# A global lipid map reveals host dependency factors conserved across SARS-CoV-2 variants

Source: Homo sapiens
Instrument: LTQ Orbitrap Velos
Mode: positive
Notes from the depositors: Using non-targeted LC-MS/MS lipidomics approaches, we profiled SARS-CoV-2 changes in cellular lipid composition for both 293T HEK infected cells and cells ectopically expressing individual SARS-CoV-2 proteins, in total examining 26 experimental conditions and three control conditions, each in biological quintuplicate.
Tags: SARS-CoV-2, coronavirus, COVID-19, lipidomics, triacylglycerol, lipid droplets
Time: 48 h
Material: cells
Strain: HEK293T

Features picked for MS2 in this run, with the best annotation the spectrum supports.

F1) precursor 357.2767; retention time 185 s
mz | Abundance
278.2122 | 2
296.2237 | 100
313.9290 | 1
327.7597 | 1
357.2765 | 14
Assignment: Ion formula C19H37N2O4+; adduct and structure open.
Assigned peaks: 296.2237: C17H30NO3+ loss of C2H7NO | 357.2765: precursor

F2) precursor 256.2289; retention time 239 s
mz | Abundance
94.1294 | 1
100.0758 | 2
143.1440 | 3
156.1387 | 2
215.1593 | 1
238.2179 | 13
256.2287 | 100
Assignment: Ion formula probably C15H30NO2+.
Assigned peaks: 100.0758: C5H10NO+ | 143.1440: C9H19O+ | 156.1387: C9H18NO+ | 238.2179: C15H28NO+ loss of H2O | 256.2287: precursor

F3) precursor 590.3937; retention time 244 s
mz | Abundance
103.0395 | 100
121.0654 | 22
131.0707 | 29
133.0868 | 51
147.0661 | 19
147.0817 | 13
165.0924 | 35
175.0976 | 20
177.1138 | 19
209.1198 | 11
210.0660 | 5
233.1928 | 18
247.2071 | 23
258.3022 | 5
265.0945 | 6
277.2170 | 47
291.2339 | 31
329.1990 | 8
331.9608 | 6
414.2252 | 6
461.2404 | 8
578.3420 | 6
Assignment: Ion C30H56NO10+, likely [M+NH4]+ of C30H52O10; structure open.
Assigned peaks: 103.0395: C4H7O3+ | 121.0654: C8H9O+ | 131.0707: C6H11O3+ | 133.0868: C6H13O3+ | 147.0661: C6H11O4+ | 147.0817: C10H11O+ | 165.0924: C10H13O2+ | 175.0976: C8H15O4+ | 177.1138: C8H17O4+ | 247.2071: C17H27O+ | 277.2170: C18H29O2+ | 291.2339: C19H31O2+ | 461.2404: C22H37O10+
Ranked candidates for C30H52O10 [M+NH4]+: CC(C)(C)CC(C)(C)c1ccc(OCCOCCOCCOCCOCCOCCOCCOCC(=O)O)cc1 (in silico), p=20% | CCCCCCCCc1ccc(OCCOCCOCCOCCOCCOCCOCCOCC(=O)O)cc1, p=8% | other, p=72%

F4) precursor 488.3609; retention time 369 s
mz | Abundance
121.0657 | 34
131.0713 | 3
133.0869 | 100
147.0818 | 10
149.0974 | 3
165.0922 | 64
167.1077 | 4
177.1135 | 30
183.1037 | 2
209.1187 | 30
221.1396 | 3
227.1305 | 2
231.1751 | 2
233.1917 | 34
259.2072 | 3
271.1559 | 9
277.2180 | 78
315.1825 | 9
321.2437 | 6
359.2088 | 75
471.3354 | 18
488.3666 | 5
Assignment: Ion formula C26H50NO7+; adduct and structure open. Class: Benzene and substituted derivatives.
Assigned peaks: 121.0657: C8H9O+ | 147.0818: C10H11O+ | 165.0922: C10H13O2+ | 209.1187: C12H17O3+ | 233.1917: C16H25O+ | 271.1559: C14H23O5+ | 315.1825: C16H27O6+ | 359.2088: C18H31O7+ | 471.3354: C26H47O7+ loss of NH3 | 488.3666: precursor

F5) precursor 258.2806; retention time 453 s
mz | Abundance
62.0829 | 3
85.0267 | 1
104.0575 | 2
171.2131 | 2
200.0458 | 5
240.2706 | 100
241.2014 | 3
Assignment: Ion formula C16H36NO+; adduct and structure open.
Assigned peaks: 240.2706: C16H34N+ loss of H2O
Ranked candidates for C16H35NO [M+H]+: 16-aminohexadecan-1-ol, NCCCCCCCCCCCCCCCCO, p=20% | 1-aminohexadecan-2-ol, CCCCCCCCCCCCCCC(O)CN, p=5% | other, p=75%

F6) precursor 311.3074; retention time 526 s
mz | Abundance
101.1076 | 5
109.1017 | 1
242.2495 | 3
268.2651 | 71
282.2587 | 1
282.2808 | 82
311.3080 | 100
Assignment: Ion C19H39N2O+, likely [M+H]+ of C19H38N2O; structure open.
Assigned peaks: 101.1076: C5H13N2+ | 268.2651: C17H34NO+ loss of C2H5N | 282.2808: C18H36NO+ loss of CH3N | 311.3080: precursor

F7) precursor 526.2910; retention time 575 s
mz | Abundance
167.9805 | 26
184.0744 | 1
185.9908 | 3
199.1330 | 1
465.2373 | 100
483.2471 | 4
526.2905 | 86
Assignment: Ion C24H50NO5P2S+; neutral C24H49NO5P2S, RDBE 2; structure open.
Assigned peaks: 465.2373: C22H43O4P2S+ loss of C2H7NO | 526.2905: precursor

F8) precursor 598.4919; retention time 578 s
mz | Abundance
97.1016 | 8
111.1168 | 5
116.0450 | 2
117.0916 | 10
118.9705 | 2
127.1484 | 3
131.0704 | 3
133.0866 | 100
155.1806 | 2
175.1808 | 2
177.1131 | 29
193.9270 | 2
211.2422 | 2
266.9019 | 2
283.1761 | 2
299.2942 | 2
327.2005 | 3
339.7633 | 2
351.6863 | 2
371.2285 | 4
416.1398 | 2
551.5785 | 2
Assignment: Ion C31H68NO9+, likely [M+NH4]+ of C31H64O9; structure open.
Assigned peaks: 97.1016: C7H13+ | 111.1168: C8H15+ | 117.0916: C6H13O2+
Ranked candidates for C31H64O9 [M+NH4]+: CCCCCCCCCCCCCCCOCCOCCOCCOCCOCCOCCOCCOCCO, p=48% | CC(C)CCCC(C)CCCC(C)CCOCCOCCOCCOCCOCCOCCOCCOCCO, p=7% | other, p=45%

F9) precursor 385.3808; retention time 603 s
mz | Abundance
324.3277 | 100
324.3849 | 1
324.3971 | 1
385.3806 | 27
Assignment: Ion formula C23H49N2O2+; adduct and structure open.
Assigned peaks: 324.3277: C21H42NO+ loss of C2H7NO | 385.3806: precursor

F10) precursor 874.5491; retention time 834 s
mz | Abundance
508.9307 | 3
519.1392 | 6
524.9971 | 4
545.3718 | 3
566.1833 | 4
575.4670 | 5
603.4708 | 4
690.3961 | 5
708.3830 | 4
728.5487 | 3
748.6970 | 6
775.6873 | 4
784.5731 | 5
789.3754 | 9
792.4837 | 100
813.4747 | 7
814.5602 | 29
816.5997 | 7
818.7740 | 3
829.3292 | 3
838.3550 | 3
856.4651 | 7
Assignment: Ion formula C45H81NO13P+; adduct and structure open. Class: Glycerophospholipids. This ion alone may not settle the call.
Assigned peaks: 792.4837: C43H71NO10P+ loss of C2H10O3

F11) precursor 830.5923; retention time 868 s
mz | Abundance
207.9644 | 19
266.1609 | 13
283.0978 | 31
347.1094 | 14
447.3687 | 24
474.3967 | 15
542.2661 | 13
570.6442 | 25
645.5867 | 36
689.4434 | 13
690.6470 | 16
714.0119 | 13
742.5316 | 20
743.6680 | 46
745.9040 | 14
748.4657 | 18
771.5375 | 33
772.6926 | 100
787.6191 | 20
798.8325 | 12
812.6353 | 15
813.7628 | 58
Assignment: [M+H]+ of PS 39:2, C45H84NO10P (rule-based lipid annotation).
Assigned peaks: 266.1609: C11H24NO6+ | 283.0978: C17H15O4+ | 474.3967: C30H52NO3+ | 645.5867: C42H77O4+ | 689.4434: C36H66O10P+ | 742.5316: C45H75O6P+•

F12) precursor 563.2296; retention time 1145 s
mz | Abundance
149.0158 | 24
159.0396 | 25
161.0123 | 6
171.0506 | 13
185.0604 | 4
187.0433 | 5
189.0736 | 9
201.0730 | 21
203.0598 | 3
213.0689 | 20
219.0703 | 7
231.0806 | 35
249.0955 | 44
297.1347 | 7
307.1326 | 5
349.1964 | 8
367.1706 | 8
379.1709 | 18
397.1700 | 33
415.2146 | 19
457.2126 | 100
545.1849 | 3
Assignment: Precursor ion composition C26H28FN10O4+; no structure assigned.
Assigned peaks: 185.0604: C12H9O2+ | 187.0433: C9H4FN4+ | 213.0689: C9H10FN2O3+ | 231.0806: C10H8FN6+ | 249.0955: C17H12FN+• | 367.1706: C19H20FN6O+ | 379.1709: C20H20FN6O+ | 397.1700: C21H22FN4O3+

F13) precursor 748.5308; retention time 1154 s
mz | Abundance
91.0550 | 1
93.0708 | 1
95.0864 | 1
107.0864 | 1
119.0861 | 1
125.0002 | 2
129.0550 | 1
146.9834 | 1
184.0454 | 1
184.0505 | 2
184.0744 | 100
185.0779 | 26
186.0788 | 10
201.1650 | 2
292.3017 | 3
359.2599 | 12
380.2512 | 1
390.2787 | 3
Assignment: Ion formula C43H75NO7P+; adduct and structure open.
Assigned peaks: 184.0744: C5H15NO4P+ | 359.2599: C23H35O3+

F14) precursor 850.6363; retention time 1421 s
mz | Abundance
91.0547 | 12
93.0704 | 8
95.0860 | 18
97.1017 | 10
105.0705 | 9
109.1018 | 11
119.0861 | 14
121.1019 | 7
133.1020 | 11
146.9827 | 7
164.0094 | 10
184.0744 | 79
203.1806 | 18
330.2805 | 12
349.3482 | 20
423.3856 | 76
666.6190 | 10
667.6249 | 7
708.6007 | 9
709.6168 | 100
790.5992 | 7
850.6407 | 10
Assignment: Ion formula C49H89NO8P+; adduct and structure open. Class: Glycerophospholipids.
Assigned peaks: 91.0547: C7H7+ | 93.0704: C7H9+ | 95.0860: C7H11+ | 97.1017: C7H13+ | 105.0705: C8H9+ | 109.1018: C8H13+ | 119.0861: C9H11+ | 121.1019: C9H13+ | 133.1020: C10H13+ | 184.0744: C5H15NO4P+ | 203.1806: C15H23+ | 330.2805: C22H36NO+ | 349.3482: C24H45O+ | 423.3856: C27H51O3+ | 709.6168: C47H81O4+ | 850.6407: precursor

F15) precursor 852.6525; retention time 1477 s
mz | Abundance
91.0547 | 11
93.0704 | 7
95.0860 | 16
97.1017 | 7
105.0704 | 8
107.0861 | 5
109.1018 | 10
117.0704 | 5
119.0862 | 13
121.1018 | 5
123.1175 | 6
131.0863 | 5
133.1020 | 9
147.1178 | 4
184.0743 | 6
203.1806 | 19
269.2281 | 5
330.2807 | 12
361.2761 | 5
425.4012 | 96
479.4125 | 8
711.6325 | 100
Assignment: Ion formula C49H91NO8P+; adduct and structure open. Class: Glycerophospholipids.
Assigned peaks: 91.0547: C7H7+ | 93.0704: C7H9+ | 95.0860: C7H11+ | 97.1017: C7H13+ | 105.0704: C8H9+ | 107.0861: C8H11+ | 109.1018: C8H13+ | 117.0704: C9H9+ | 119.0862: C9H11+ | 121.1018: C9H13+ | 123.1175: C9H15+ | 131.0863: C10H11+ | 133.1020: C10H13+ | 147.1178: C11H15+ | 184.0743: C5H15NO4P+ | 203.1806: C15H23+ | 269.2281: C20H29+ | 330.2807: C22H36NO+ | 361.2761: C23H37O3+ | 425.4012: C27H53O3+ | 479.4125: C30H55O4+ | 711.6325: C47H83O4+

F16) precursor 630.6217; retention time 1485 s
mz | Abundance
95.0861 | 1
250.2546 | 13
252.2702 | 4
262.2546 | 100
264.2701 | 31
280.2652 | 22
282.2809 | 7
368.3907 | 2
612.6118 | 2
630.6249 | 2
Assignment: Level 3: Cer 42:2;O2 | C42H81NO3 | [M+H-H2O]+.
Assigned peaks: 250.2546: C17H32N+ | 262.2546: C18H32N+ | 264.2701: C18H34N+ | 280.2652: C18H34NO+ | 282.2809: C18H36NO+ | 630.6249: precursor

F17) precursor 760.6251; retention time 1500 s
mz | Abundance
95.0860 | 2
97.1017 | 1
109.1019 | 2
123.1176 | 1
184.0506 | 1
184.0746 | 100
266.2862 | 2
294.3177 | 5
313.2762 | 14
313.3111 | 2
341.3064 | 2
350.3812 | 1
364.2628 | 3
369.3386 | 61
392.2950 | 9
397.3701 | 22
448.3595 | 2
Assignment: Lipid: PC O-35:1 (C43H86NO7P, [M+H]+).
Assigned peaks: 184.0746: C5H15NO4P+ | 294.3177: C20H40N+ | 313.2762: C19H37O3+ | 369.3386: C23H45O3+ | 392.2950: C20H43NO4P+ | 397.3701: C25H49O3+

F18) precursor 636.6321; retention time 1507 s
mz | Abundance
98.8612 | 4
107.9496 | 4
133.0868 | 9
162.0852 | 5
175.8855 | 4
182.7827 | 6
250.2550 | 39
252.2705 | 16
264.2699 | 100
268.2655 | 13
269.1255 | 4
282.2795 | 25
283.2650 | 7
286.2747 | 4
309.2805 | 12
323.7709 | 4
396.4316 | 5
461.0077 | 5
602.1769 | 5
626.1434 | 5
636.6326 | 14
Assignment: [M+H]+ of Cer 41:1;O2, C41H81NO3 (rule-based lipid annotation).
Assigned peaks: 250.2550: C17H32N+ | 252.2705: C17H34N+ | 264.2699: C18H34N+ | 268.2655: C17H34NO+ | 283.2650: C18H35O2+ | 309.2805: C20H37O2+ | 636.6326: precursor

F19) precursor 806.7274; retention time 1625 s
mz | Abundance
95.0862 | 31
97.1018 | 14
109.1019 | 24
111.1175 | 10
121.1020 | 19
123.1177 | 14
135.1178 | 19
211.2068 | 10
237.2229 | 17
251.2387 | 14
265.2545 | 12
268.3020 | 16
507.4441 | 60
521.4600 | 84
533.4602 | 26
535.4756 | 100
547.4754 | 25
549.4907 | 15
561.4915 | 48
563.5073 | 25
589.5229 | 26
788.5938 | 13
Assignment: triacylglycerol; TG 47:2; C50H92O6; [M+NH4]+.
Assigned peaks: 95.0862: C7H11+ | 97.1018: C7H13+ | 109.1019: C8H13+ | 111.1175: C8H15+ | 121.1020: C9H13+ | 123.1177: C9H15+ | 135.1178: C10H15+ | 211.2068: C14H27O+ | 237.2229: C16H29O+ | 251.2387: C17H31O+ | 265.2545: C18H33O+ | 268.3020: C18H38N+ | 507.4441: C32H59O4+ | 521.4600: C33H61O4+ | 533.4602: C34H61O4+ | 535.4756: C34H63O4+ | 547.4754: C35H63O4+ | 549.4907: C35H65O4+ | 561.4915: C36H65O4+ | 563.5073: C36H67O4+ | 589.5229: C38H69O4+

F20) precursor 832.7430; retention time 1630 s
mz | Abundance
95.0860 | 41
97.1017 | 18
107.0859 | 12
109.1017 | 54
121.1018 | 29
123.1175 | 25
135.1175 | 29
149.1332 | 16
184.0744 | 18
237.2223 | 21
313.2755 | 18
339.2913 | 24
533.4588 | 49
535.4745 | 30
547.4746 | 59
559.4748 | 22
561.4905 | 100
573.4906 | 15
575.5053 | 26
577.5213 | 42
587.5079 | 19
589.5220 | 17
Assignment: Lipid: TG 49:3 (C52H94O6, [M+NH4]+).
Assigned peaks: 95.0860: C7H11+ | 97.1017: C7H13+ | 107.0859: C8H11+ | 109.1017: C8H13+ | 121.1018: C9H13+ | 123.1175: C9H15+ | 135.1175: C10H15+ | 149.1332: C11H17+ | 237.2223: C16H29O+ | 313.2755: C19H37O3+ | 339.2913: C21H39O3+ | 533.4588: C34H61O4+ | 535.4745: C34H63O4+ | 547.4746: C35H63O4+ | 559.4748: C36H63O4+ | 561.4905: C36H65O4+ | 573.4906: C37H65O4+ | 575.5053: C37H67O4+ | 577.5213: C37H69O4+ | 587.5079: C38H67O4+ | 589.5220: C38H69O4+

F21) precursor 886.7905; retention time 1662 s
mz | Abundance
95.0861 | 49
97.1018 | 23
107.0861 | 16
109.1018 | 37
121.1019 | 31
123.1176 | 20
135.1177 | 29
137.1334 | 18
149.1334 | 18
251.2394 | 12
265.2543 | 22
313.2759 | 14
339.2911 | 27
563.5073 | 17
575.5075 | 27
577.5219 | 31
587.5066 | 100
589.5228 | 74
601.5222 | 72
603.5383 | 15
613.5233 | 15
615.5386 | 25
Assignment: triacylglycerol; TG 53:4; C56H100O6; [M+NH4]+.
Assigned peaks: 95.0861: C7H11+ | 97.1018: C7H13+ | 107.0861: C8H11+ | 109.1018: C8H13+ | 121.1019: C9H13+ | 123.1176: C9H15+ | 135.1177: C10H15+ | 137.1334: C10H17+ | 149.1334: C11H17+ | 265.2543: C18H33O+ | 313.2759: C19H37O3+ | 339.2911: C21H39O3+ | 563.5073: C36H67O4+ | 575.5075: C37H67O4+ | 577.5219: C37H69O4+ | 587.5066: C38H67O4+ | 589.5228: C38H69O4+ | 601.5222: C39H69O4+ | 603.5383: C39H71O4+ | 613.5233: C40H69O4+ | 615.5386: C40H71O4+
